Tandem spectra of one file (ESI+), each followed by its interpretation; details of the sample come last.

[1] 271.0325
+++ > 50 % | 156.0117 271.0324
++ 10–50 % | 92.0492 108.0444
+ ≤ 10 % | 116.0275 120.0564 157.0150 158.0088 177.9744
[M+H]+, C9H10N4O2S2, Cc1nnc(NS(=O)(=O)c2ccc(N)cc2)s1, sulfamethizole [level 2]. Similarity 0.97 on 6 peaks. Elutes at 134 s.
Peak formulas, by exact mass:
92.0492 C6H6N+ (piece *c1ccc(N)cc1)
108.0444 C6H6NO+
116.0275 C3H6N3S+
156.0117 C6H6NO2S+ (piece *S(=O)(=O)c1ccc(N)cc1)
158.0088 C6H8NS2+
271.0324 C9H11N4O2S2+ precursor

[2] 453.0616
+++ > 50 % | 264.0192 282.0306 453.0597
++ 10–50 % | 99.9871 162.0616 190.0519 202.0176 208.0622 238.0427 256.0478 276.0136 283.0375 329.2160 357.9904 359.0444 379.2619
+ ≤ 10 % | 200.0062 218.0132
Not annotated. Elutes at 93 s.

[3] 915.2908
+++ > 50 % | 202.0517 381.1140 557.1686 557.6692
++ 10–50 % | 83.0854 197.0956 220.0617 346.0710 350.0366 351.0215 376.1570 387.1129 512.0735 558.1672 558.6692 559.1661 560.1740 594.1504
Not annotated. Elutes at 48 s.

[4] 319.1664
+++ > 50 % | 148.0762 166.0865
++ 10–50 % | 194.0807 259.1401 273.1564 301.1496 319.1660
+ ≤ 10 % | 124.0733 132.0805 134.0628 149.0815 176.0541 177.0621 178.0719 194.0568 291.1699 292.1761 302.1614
Ion C17H23N2O4+, likely [M+H]+ of C17H22N2O4; structure open. (p = 0.91). Elutes at 193 s.
Peak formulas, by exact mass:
132.0805 C9H10N+
148.0762 C9H10NO+
166.0865 C9H12NO2+
194.0807 C10H12NO3+
291.1699 C16H23N2O3+ (loss of CO)
319.1660 C17H23N2O4+ precursor

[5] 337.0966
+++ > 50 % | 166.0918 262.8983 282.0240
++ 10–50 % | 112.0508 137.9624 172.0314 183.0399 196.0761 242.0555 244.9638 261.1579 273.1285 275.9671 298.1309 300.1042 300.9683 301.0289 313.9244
Not annotated. Elutes at 99 s.

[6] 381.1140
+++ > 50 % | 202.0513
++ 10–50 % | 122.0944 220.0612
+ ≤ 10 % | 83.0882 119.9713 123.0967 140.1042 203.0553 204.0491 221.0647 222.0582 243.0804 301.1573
Ion formula C12H26N2NaO6S2+; adduct and structure open. (p = 0.96). Elutes at 51 s.
Peak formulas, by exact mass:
122.0944 C6H13NNa+
140.1042 C6H15NNaO+
220.0612 C6H15NNaO4S+

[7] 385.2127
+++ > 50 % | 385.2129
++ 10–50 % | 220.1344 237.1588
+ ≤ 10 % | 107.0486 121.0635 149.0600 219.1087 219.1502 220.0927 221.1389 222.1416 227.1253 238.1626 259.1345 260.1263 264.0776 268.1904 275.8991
Ion formula C22H29N2O4+; adduct and structure open. (p = 0.99). Elutes at 186 s.
Peak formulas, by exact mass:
107.0486 C7H7O+
149.0600 C9H9O2+
220.1344 C13H18NO2+
237.1588 C13H21N2O2+
259.1345 C16H19O3+
260.1263 C15H18NO3+
385.2129 C22H29N2O4+ precursor

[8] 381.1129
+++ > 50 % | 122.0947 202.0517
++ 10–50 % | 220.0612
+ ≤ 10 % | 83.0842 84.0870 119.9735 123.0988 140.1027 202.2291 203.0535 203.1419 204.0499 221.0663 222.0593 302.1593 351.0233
Ion formula C12H26N2NaO6S2+; adduct and structure open. (p = 0.96). Elutes at 45 s.
Peak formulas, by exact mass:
122.0947 C6H13NNa+
220.0612 C6H15NNaO4S+

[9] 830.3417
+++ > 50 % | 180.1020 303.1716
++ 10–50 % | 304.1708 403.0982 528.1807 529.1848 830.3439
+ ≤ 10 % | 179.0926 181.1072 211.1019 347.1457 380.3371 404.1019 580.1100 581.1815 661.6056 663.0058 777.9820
No annotation. Elutes at 211 s.

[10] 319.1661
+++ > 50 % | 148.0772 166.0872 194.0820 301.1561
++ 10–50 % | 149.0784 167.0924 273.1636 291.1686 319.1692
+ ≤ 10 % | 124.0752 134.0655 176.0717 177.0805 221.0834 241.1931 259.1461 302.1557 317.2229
Ion C17H23N2O4+, likely [M+H]+ of C17H22N2O4; structure open. (p = 0.93). Elutes at 198 s.
Peak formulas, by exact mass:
124.0752 C7H10NO+
166.0872 C9H12NO2+
176.0717 C10H10NO2+
194.0820 C10H12NO3+
259.1461 C15H19N2O2+ (loss of C2H4O2)
291.1686 C16H23N2O3+ (loss of CO)
301.1561 C17H21N2O3+ (loss of H2O)
319.1692 C17H23N2O4+ precursor

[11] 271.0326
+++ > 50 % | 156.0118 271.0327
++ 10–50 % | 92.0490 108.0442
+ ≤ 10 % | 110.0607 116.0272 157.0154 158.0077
C9H10N4O2S2, seen as [M+H]+. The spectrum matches sulfamethizole, Cc1nnc(NS(=O)(=O)c2ccc(N)cc2)s1 (MSI level 2). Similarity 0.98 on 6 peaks. Elutes at 133 s.
Peak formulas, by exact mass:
92.0490 C6H6N+ (piece *c1ccc(N)cc1)
108.0442 C6H6NO+
116.0272 C3H6N3S+
156.0118 C6H6NO2S+ (piece *S(=O)(=O)c1ccc(N)cc1)
271.0327 C9H11N4O2S2+ precursor

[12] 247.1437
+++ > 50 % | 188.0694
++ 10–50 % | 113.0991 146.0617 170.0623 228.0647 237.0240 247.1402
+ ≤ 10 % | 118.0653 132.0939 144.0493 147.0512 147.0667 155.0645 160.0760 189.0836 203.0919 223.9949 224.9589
Ion formula C14H19N2O2+; adduct and structure open. (p = 0.96). Elutes at 77 s.
Peak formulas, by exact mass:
118.0653 C8H8N+
160.0760 C10H10NO+ (loss of C4H9NO)
188.0694 C11H10NO2+ (loss of C3H9N)

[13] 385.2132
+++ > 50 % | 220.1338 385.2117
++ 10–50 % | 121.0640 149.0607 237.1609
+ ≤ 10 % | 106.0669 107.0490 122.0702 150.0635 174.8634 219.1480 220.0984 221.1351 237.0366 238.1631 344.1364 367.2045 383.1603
Ion formula C22H29N2O4+; adduct and structure open. (p = 0.99). Elutes at 192 s.
Peak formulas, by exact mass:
121.0640 C8H9O+
149.0607 C9H9O2+
219.1480 C13H19N2O+
220.1338 C13H18NO2+
237.1609 C13H21N2O2+
367.2045 C22H27N2O3+ (loss of H2O)
385.2117 C22H29N2O4+ precursor

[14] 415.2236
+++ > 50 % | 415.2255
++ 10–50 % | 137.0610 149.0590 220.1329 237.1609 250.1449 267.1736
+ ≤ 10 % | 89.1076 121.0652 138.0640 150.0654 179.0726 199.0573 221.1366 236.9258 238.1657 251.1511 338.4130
Ion C23H31N2O5+, likely [M+H]+ of C23H30N2O5; structure open. (p = 0.95). Elutes at 190 s.
Peak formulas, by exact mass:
89.1076 C4H13N2+
121.0652 C8H9O+
137.0610 C8H9O2+
149.0590 C9H9O2+
220.1329 C13H18NO2+
237.1609 C13H21N2O2+
250.1449 C14H20NO3+
267.1736 C19H23O+
415.2255 C23H31N2O5+ precursor
Candidates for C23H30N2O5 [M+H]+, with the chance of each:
COc1cc(CCC(=O)NCCCCNC(=O)CCc2ccc(O)cc2)ccc1O (in silico), p=20%
something else, p=80%

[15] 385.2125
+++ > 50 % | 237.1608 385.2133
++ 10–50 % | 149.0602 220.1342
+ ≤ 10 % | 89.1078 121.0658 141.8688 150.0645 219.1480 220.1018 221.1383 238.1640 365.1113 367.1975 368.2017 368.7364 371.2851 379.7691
Ion formula C22H29N2O4+; adduct and structure open. (p = 0.99). Elutes at 194 s.
Peak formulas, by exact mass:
121.0658 C8H9O+
149.0602 C9H9O2+
220.1342 C13H18NO2+
237.1608 C13H21N2O2+
385.2133 C22H29N2O4+ precursor

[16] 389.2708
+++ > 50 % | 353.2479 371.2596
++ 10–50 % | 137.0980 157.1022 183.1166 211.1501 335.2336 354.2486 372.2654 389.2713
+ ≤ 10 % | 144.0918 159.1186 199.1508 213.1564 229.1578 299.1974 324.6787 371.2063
Ion formula C24H37O4+; adduct and structure open. Likely class: Steroids and steroid derivatives. (p = 1.00). Elutes at 216 s.
Peak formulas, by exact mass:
157.1022 C12H13+
183.1166 C14H15+
229.1578 C16H21O+
353.2479 C24H33O2+ (loss of 2 H2O)
371.2596 C24H35O3+ (loss of H2O)
389.2713 C24H37O4+ precursor
Candidates, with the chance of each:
3beta-Hydroxy-11-oxo-5beta-chol-8-en-24-oic Acid, CC(CCC(=O)O)C1CCC2C3=C(C(=O)CC21C)C1(C)CCC(O)CC1CC3 as [M+H]+, p=4%
3,12-Diketocholanic acid, CC(CCC(=O)O)C1CCC2C3CCC4CC(=O)CCC4(C)C3CC(=O)C12C as [M+H]+, p=4%
3beta,7alpha,12alpha-Trihydroxychol-5-en-24-oic Acid, CC(CCC(=O)O)C1CCC2C3C(O)C=C4CC(O)CCC4(C)C3CC(O)C12C as [M+H-H2O]+, p=3%
something else, p=89%

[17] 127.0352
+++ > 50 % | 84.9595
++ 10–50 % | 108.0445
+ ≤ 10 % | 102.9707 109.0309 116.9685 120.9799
Unassigned. Elutes at 98 s.

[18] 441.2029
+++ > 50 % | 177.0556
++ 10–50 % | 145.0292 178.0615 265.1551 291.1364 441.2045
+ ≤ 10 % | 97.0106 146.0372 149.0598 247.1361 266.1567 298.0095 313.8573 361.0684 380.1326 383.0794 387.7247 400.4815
Tentative: Diferuloyl putrescine (C24H28N2O6, [M+H]+), COc1cc(C=CC(=O)NCCCCNC(=O)C=Cc2ccc(O)c(OC)c2)ccc1O, or a close isomer. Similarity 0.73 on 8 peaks. Elutes at 208 s.
Peak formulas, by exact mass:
145.0292 C9H5O2+
149.0598 C9H9O2+
177.0556 C10H9O3+
265.1551 C14H21N2O3+
441.2045 C24H29N2O6+ precursor

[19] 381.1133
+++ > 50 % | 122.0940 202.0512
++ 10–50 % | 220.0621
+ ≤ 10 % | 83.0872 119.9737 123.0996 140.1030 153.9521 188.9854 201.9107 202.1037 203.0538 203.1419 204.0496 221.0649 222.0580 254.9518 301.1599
Ion formula C12H26N2NaO6S2+; adduct and structure open. (p = 0.96). Elutes at 44 s.
Peak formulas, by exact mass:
122.0940 C6H13NNa+

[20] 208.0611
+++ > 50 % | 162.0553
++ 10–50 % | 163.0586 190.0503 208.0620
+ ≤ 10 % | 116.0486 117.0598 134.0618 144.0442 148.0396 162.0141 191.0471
Ion formula C10H10NO4+; adduct and structure open. (p = 1.00). Elutes at 90 s.
Peak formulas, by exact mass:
144.0442 C9H6NO+ (loss of CH2O2 + H2O)
162.0553 C9H8NO2+ (loss of CH2O2)
190.0503 C10H8NO3+ (loss of H2O)
208.0620 C10H10NO4+ precursor

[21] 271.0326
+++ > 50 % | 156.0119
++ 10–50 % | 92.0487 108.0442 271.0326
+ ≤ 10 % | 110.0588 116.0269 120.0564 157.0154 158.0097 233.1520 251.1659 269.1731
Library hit: sulfamethizole; C9H10N4O2S2; [M+H]+; Cc1nnc(NS(=O)(=O)c2ccc(N)cc2)s1. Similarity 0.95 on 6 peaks. Elutes at 132 s.
Peak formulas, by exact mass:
92.0487 C6H6N+ (piece *c1ccc(N)cc1)
108.0442 C6H6NO+
116.0269 C3H6N3S+
156.0119 C6H6NO2S+ (piece *S(=O)(=O)c1ccc(N)cc1)
158.0097 C6H8NS2+
271.0326 C9H11N4O2S2+ precursor

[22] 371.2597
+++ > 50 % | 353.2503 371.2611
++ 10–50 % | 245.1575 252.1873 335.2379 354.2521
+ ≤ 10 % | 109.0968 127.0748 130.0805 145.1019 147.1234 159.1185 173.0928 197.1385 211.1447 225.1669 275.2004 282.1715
Ion formula C24H35O3+; adduct and structure open. (p = 0.92). Elutes at 216 s.
Peak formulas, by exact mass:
127.0748 C7H11O2+
145.1019 C11H13+
275.2004 C18H27O2+ (loss of C6H8O)
335.2379 C24H31O+ (loss of 2 H2O)
353.2503 C24H33O2+ (loss of H2O)
371.2611 C24H35O3+ precursor

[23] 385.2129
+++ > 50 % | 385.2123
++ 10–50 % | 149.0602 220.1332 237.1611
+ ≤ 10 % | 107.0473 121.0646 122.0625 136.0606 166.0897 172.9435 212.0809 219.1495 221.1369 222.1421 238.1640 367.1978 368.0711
Ion formula C22H29N2O4+; adduct and structure open. (p = 0.99). Elutes at 193 s.
Peak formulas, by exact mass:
121.0646 C8H9O+
149.0602 C9H9O2+
220.1332 C13H18NO2+
237.1611 C13H21N2O2+
385.2123 C22H29N2O4+ precursor

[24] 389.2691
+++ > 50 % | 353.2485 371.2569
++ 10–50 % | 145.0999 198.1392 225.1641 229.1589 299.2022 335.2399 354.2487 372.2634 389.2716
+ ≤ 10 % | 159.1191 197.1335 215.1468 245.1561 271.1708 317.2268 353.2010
Ion formula C24H37O4+; adduct and structure open. Likely class: Steroids and steroid derivatives. (p = 1.00). Elutes at 217 s.
Peak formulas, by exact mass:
197.1335 C15H17+
225.1641 C17H21+
229.1589 C16H21O+
271.1708 C18H23O2+
299.2022 C20H27O2+ (loss of C4H10O2)
317.2268 C24H29+ (loss of H8O4)
353.2485 C24H33O2+ (loss of 2 H2O)
371.2569 C24H35O3+ (loss of H2O)
389.2716 C24H37O4+ precursor

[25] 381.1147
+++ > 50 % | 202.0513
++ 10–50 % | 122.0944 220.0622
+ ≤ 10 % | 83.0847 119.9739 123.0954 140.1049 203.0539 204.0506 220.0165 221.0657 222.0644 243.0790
Ion formula C12H26N2NaO6S2+; adduct and structure open. Likely class: Organic sulfuric acids and derivatives. (p = 0.96). Elutes at 51 s.
Peak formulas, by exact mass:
119.9739 C2H2NO3S+
122.0944 C6H13NNa+
140.1049 C6H15NNaO+

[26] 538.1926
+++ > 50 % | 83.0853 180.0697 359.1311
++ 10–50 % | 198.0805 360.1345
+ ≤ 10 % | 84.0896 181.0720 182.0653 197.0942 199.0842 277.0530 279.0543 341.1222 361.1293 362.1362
No confident match or formula. Elutes at 48 s.

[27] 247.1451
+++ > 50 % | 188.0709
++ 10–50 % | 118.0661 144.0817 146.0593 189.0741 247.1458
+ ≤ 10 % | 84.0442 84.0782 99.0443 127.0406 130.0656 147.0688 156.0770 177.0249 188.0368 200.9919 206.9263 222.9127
Ion formula C14H19N2O2+; adduct and structure open. (p = 1.00). Elutes at 77 s.
Peak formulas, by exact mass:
84.0442 C4H6NO+
99.0443 C5H7O2+
118.0661 C8H8N+
130.0656 C9H8N+
144.0817 C10H10N+
146.0593 C9H8NO+
188.0709 C11H10NO2+ (loss of C3H9N)
247.1458 C14H19N2O2+ precursor

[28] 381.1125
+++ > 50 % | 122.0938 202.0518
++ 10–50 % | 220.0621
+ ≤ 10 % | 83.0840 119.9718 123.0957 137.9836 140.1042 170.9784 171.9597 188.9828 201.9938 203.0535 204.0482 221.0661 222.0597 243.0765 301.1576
Ion formula C12H26N2NaO6S2+; adduct and structure open. Likely class: Organic sulfuric acids and derivatives. (p = 0.96). Elutes at 50 s.
Peak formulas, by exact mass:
122.0938 C6H13NNa+
140.1042 C6H15NNaO+
220.0621 C6H15NNaO4S+

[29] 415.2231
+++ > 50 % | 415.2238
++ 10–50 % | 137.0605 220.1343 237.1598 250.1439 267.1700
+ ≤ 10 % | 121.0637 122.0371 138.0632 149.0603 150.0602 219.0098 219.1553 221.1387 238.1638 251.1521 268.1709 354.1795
Ion C23H31N2O5+, likely [M+H]+ of C23H30N2O5; structure open. Likely class: Phenols. (p = 0.96). Elutes at 189 s.
Peak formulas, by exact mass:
121.0637 C8H9O+
137.0605 C8H9O2+
149.0603 C9H9O2+
220.1343 C13H18NO2+
237.1598 C13H21N2O2+
250.1439 C14H20NO3+
267.1700 C14H23N2O3+
415.2238 C23H31N2O5+ precursor
Candidates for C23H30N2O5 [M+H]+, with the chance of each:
COc1cc(CCC(=O)NCCCCNC(=O)CCc2ccc(O)cc2)ccc1O (in silico), p=20%
something else, p=80%

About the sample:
Organism or sample type: Homo sapiens
MS platform: impact
This injection: time: day 2; material: feces; clinical group: healthy; extract: ethanol-water (9:1); method: C18 reverse phase, ESI positive, Maxis Impact HD
Data set: Malawi Legume Study
MassIVE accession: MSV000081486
